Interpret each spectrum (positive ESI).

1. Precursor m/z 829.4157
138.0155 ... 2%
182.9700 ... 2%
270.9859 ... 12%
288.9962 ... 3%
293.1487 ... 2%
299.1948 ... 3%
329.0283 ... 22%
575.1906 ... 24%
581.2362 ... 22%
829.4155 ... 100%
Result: Unknown. RT 7.0 min.

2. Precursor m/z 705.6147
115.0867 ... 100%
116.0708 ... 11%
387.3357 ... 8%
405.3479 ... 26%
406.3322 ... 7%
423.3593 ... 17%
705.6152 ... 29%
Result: C43H81N2O5+; most likely C43H80N2O5 as [M+H]+. No structure assigned. Class: Carboxylic acids and derivatives. RT 8.1 min.
Peak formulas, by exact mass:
m/z 705.6152 C43H81N2O5+ precursor
m/z 423.3593 C25H47N2O3+
m/z 406.3322 C25H44NO3+
m/z 405.3479 C25H45N2O2+
m/z 116.0708 C5H10NO2+
m/z 115.0867 C5H11N2O+
Chance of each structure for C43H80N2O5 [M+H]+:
CCCCCCCCC=CCCCCCCCC(=O)OC(CCCCCCCC=CCCCCCCCC)CC(=O)NC(CCCN)C(=O)O (in silico) (0.19)
CCCCCCCCC=CCCCCCCCC(=O)OC(C=CCCCCCCCC)CCCCCCCCC(=O)NC(CCCN)C(=O)O (0.06)
none of these (0.75)

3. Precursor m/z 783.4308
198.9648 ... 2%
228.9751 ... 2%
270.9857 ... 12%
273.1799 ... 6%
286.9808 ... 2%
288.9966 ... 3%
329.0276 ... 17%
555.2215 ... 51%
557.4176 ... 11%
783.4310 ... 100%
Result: Not annotated. RT 7.8 min.

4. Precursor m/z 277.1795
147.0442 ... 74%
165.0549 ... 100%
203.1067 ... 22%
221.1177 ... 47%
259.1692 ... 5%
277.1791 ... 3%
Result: The ion is C17H25O3+. Class: Cinnamic acids and derivatives. RT 5.7 min.
Peak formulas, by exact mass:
m/z 277.1791 C17H25O3+ precursor
m/z 259.1692 C17H23O2+
m/z 221.1177 C13H17O3+
m/z 203.1067 C13H15O2+
m/z 165.0549 C9H9O3+
m/z 147.0442 C9H7O2+

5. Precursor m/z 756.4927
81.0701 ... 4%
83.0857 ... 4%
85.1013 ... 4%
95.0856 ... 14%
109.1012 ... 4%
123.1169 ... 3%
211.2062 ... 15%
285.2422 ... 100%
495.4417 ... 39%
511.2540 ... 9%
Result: sulfoquinovosyldiacylglycerol; SQDG 14:0_14:0; C37H70O12S; [M+NH4]+. RT 7.9 min.
Peak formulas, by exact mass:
m/z 495.4417 C31H59O4+
m/z 285.2422 C17H33O3+
m/z 211.2062 C14H27O+
m/z 109.1012 C8H13+
m/z 95.0856 C7H11+
m/z 81.0701 C6H9+

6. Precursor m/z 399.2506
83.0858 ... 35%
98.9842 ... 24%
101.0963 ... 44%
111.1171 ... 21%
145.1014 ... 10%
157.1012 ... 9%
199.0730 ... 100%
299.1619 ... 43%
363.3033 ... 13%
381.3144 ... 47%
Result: Tri(butoxyethyl)phosphate, CCCCOCCOP(=O)(OCCOCCCC)OCCOCCCC; C18H39O7P, [M+H]+. No standard was run. RT 6.0 min.
Peak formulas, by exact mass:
m/z 299.1619 C12H28O6P+ (*OP(=O)(OCCOCCCC)OCCOCCCC)
m/z 199.0730 C6H16O5P+
m/z 157.1012 C12H13+
m/z 145.1014 C11H13+
m/z 111.1171 C8H15+
m/z 101.0963 C6H13O+ (*CCOCCCC)
m/z 98.9842 H4O4P+
m/z 83.0858 C6H11+
Chance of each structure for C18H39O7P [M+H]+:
Tri(butoxyethyl)phosphate, CCCCOCCOP(=O)(OCCOCCCC)OCCOCCCC (0.90)
none of these (0.10)

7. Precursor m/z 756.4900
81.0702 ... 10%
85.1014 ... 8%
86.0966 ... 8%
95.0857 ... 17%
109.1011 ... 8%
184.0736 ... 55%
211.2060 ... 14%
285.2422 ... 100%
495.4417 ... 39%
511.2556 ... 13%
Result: sulfoquinovosyldiacylglycerol; SQDG 14:0_14:0; C37H70O12S; [M+NH4]+. RT 5.9 min.
Peak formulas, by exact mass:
m/z 495.4417 C31H59O4+
m/z 285.2422 C17H33O3+
m/z 211.2060 C14H27O+
m/z 109.1011 C8H13+
m/z 95.0857 C7H11+
m/z 85.1014 C6H13+
m/z 81.0702 C6H9+

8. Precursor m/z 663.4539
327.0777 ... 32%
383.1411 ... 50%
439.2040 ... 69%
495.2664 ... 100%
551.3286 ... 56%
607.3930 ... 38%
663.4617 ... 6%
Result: [M+H]+ of Tris(2,4-di-tert-butylphenyl)phosphate (C42H63O4P); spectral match. CC(C)(C)c1ccc(OP(=O)(Oc2ccc(C(C)(C)C)cc2C(C)(C)C)Oc2ccc(C(C)(C)C)cc2C(C)(C)C)c(C(C)(C)C)c1. RT 6.2 min.
Peak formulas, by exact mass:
m/z 663.4617 C42H64O4P+ precursor
m/z 607.3930 C38H56O4P+
m/z 551.3286 C34H48O4P+
m/z 495.2664 C30H40O4P+
m/z 439.2040 C26H32O4P+
m/z 383.1411 C22H24O4P+

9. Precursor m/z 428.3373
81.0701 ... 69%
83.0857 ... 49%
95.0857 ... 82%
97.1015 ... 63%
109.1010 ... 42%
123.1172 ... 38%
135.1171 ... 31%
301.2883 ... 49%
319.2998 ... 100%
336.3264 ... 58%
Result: The ion is C24H46NO5+. RT 6.2 min.
Peak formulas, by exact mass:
m/z 336.3264 C22H42NO+
m/z 319.2998 C22H39O+
m/z 301.2883 C22H37+
m/z 135.1171 C10H15+
m/z 123.1172 C9H15+
m/z 109.1010 C8H13+
m/z 97.1015 C7H13+
m/z 95.0857 C7H11+
m/z 83.0857 C6H11+
m/z 81.0701 C6H9+

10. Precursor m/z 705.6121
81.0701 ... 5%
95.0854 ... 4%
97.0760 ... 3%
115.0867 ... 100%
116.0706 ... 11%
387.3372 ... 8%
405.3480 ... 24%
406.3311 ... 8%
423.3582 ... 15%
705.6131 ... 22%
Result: C43H81N2O5+; most likely C43H80N2O5 as [M+H]+. No structure assigned. RT 5.8 min.
Peak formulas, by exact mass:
m/z 705.6131 C43H81N2O5+ precursor
m/z 423.3582 C25H47N2O3+
m/z 406.3311 C25H44NO3+
m/z 405.3480 C25H45N2O2+
m/z 387.3372 C25H43N2O+
m/z 116.0706 C5H10NO2+
m/z 115.0867 C5H11N2O+
m/z 95.0854 C7H11+
m/z 81.0701 C6H9+
Chance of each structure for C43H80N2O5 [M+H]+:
CCCCCCCCC=CCCCCCCCC(=O)OC(CCCCCCCC=CCCCCCCCC)CC(=O)NC(CCCN)C(=O)O (in silico) (0.19)
CCCCCCCCC=CCCCCCCCC(=O)OC(C=CCCCCCCCC)CCCCCCCCC(=O)NC(CCCN)C(=O)O (0.06)
none of these (0.75)

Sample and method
MS platform: Q-Exactive
Sample: run type: blank
Data set: Pseudonitzschia Metabolomes
MassIVE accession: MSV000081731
